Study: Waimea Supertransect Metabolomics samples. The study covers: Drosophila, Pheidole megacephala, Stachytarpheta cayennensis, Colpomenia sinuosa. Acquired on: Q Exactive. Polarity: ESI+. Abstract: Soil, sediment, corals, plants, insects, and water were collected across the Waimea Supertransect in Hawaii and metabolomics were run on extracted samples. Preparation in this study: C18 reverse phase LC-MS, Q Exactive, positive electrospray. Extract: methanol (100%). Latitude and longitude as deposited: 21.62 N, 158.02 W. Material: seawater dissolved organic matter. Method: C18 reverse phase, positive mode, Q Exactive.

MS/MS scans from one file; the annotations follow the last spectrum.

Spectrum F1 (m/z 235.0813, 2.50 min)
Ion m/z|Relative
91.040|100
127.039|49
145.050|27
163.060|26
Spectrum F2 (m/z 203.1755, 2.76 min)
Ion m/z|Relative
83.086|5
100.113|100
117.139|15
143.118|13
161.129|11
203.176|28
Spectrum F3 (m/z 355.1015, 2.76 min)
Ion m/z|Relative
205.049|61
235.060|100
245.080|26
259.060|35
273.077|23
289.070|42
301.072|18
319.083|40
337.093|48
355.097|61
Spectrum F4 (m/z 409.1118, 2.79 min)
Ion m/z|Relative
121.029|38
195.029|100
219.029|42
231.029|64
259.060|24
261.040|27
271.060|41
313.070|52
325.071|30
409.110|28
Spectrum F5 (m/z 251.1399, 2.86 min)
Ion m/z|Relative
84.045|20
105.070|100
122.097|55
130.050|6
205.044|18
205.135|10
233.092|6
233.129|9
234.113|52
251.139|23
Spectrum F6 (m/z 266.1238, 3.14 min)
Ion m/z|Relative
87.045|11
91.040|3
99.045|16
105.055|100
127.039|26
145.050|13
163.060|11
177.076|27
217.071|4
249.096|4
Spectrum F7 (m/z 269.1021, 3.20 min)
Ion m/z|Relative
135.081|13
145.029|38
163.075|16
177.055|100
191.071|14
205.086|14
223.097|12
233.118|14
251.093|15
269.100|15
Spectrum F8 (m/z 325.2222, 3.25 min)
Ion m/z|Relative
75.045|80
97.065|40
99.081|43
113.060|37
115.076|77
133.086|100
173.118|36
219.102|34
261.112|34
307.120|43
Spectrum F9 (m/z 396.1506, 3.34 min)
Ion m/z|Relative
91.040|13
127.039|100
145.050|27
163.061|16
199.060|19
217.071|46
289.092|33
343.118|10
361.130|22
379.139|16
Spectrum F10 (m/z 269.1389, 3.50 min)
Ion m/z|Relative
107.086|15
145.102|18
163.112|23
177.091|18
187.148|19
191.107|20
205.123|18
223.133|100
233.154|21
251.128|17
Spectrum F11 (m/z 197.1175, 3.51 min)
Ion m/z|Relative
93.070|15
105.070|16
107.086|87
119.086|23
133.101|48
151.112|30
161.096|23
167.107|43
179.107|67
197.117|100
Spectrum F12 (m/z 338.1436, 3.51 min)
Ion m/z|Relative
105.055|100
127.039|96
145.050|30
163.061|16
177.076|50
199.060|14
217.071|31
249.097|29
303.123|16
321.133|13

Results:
F1 (235.0813): Composition C9H15O7+; not identified further.
Peak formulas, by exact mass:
- m/z 163.060 C6H11O5+
- m/z 145.050 C6H9O4+
- m/z 127.039 C6H7O3+
- m/z 91.040 C3H7O3+
F2 (203.1755): Likely formula C10H22N2O2 ([M+H]+, ion C10H23N2O2+). Likely class: Carboxylic acids and derivatives. Estimated probability 0.98.
Peak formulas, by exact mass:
- m/z 203.176 C10H23N2O2+ precursor
- m/z 161.129 C7H17N2O2+
- m/z 143.118 C7H15N2O+
- m/z 117.139 C6H17N2+
- m/z 100.113 C6H14N+
- m/z 83.086 C6H11+
Possible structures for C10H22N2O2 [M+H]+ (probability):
- propan-2-yl N-(6-aminohexyl)carbamate, CC(C)OC(=O)NCCCCCCN, p=0.34
- none of these, p=0.66
F3 (355.1015): [M+H]+ of C16H18O9. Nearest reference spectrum Isobiflorin, Cc1cc(=O)c2c(O)cc(O)c(C3OC(CO)C(O)C(O)C3O)c2o1; the fit is partial, so an isomer is as likely. (Organooxygen compounds).
Peak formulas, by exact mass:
- m/z 337.093 C16H17O8+
- m/z 319.083 C16H15O7+
- m/z 301.072 C16H13O6+
- m/z 289.070 C15H13O6+
- m/z 273.077 C15H13O5+
- m/z 259.060 C14H11O5+
- m/z 235.060 C12H11O5+
- m/z 205.049 C11H9O4+
F4 (409.1118): Tentative: 1,5-anhydro-1-[2,4,6-trihydroxy-3-(4-hydroxybenzoyl)phenyl]-d-glucitol (C19H20O10, [M+H]+), O=C(c1ccc(O)cc1)c1c(O)cc(O)c(C2OC(CO)C(O)C(O)C2O)c1O, or a close isomer. Class: Organooxygen compounds.
Peak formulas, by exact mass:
- m/z 409.110 C19H21O10+ precursor
- m/z 325.071 C18H13O6+
- m/z 313.070 C17H13O6+
- m/z 271.060 C15H11O5+
- m/z 261.040 C13H9O6+
- m/z 259.060 C14H11O5+
- m/z 231.029 C12H7O5+
- m/z 219.029 C11H7O5+
- m/z 195.029 C9H7O5+
- m/z 121.029 C7H5O2+
F5 (251.1399): Likely formula C13H18N2O3 ([M+H]+, ion C13H19N2O3+). Likely class: Carboxylic acids and derivatives. Estimated probability 0.95.
Peak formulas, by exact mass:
- m/z 251.139 C13H19N2O3+ precursor
- m/z 234.113 C13H16NO3+
- m/z 233.129 C13H17N2O2+
- m/z 205.135 C12H17N2O+
- m/z 130.050 C5H8NO3+
- m/z 122.097 C8H12N+
- m/z 105.070 C8H9+
- m/z 84.045 C4H6NO+
Possible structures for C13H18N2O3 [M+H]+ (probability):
- 2-amino-5-oxo-5-(2-phenylethylamino)pentanoic acid, NC(CCC(=O)NCCc1ccccc1)C(=O)O (in silico), p=0.23
- none of these, p=0.77
F6 (266.1238): Composition C10H20NO7+; not identified further. Likely class: Carboxylic acids and derivatives. Estimated probability 1.00.
Peak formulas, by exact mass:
- m/z 249.096 C10H17O7+
- m/z 217.071 C9H13O6+
- m/z 177.076 C7H13O5+
- m/z 163.060 C6H11O5+
- m/z 145.050 C6H9O4+
- m/z 127.039 C6H7O3+
- m/z 105.055 C4H9O3+
- m/z 99.045 C5H7O2+
- m/z 87.045 C4H7O2+
F7 (269.1021): Composition C13H17O6+; not identified further. Likely class: Cinnamic acids and derivatives.
Peak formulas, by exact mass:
- m/z 269.100 C13H17O6+ precursor
- m/z 251.093 C13H15O5+
- m/z 223.097 C12H15O4+
- m/z 205.086 C12H13O3+
- m/z 191.071 C11H11O3+
- m/z 177.055 C10H9O3+
- m/z 163.075 C10H11O2+
- m/z 145.029 C9H5O2+
- m/z 135.081 C9H11O+
F8 (325.2222): Likely formula C15H32O7 ([M+H]+, ion C15H33O7+).
Peak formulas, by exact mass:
- m/z 173.118 C9H17O3+
- m/z 133.086 C6H13O3+
- m/z 115.076 C6H11O2+
- m/z 113.060 C6H9O2+
- m/z 99.081 C6H11O+
- m/z 97.065 C6H9O+
- m/z 75.045 C3H7O2+
F9 (396.1506): Likely formula C15H22O11 ([M+NH4]+, ion C15H26NO11+). Estimated probability 0.95.
Peak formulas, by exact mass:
- m/z 289.092 C12H17O8+
- m/z 217.071 C9H13O6+
- m/z 199.060 C9H11O5+
- m/z 163.061 C6H11O5+
- m/z 145.050 C6H9O4+
- m/z 127.039 C6H7O3+
- m/z 91.040 C3H7O3+
Possible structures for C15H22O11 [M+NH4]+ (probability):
- CC(O)C(=O)OC(C)C(=O)OC(C)C(=O)OC(C)C(=O)OC(C)C(=O)O, p=0.18
- none of these, p=0.82
F10 (269.1389): Composition C14H21O5+; not identified further.
Peak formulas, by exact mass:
- m/z 251.128 C14H19O4+
- m/z 223.133 C13H19O3+
- m/z 205.123 C13H17O2+
- m/z 191.107 C12H15O2+
- m/z 177.091 C11H13O2+
- m/z 163.112 C11H15O+
- m/z 145.102 C11H13+
- m/z 107.086 C8H11+
F11 (197.1175): Likely formula C11H16O3 ([M+H]+, ion C11H17O3+). Estimated probability 0.98.
Peak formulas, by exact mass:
- m/z 197.117 C11H17O3+ precursor
- m/z 179.107 C11H15O2+
- m/z 167.107 C10H15O2+
- m/z 161.096 C11H13O+
- m/z 151.112 C10H15O+
- m/z 133.101 C10H13+
- m/z 119.086 C9H11+
- m/z 107.086 C8H11+
- m/z 105.070 C8H9+
- m/z 93.070 C7H9+
F12 (338.1436): Likely formula C13H20O9 ([M+NH4]+, ion C13H24NO9+). Likely class: Carboxylic acids and derivatives. Estimated probability 0.93.
Peak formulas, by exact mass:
- m/z 249.097 C10H17O7+
- m/z 217.071 C9H13O6+
- m/z 177.076 C7H13O5+
- m/z 163.061 C6H11O5+
- m/z 145.050 C6H9O4+
- m/z 127.039 C6H7O3+
- m/z 105.055 C4H9O3+
Possible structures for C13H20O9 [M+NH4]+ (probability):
- COC(=O)C(C)OC(=O)C(C)OC(=O)C(C)OC(=O)C(C)O (in silico), p=0.06
- COC(C)C(=O)OC(C)C(=O)OC(C)C(=O)OC(C)C(=O)O, p=0.04
- CC(O)CC(=O)OC(C)C(=O)OC(C)C(=O)OC(C)C(=O)O, p=0.03
- none of these, p=0.87
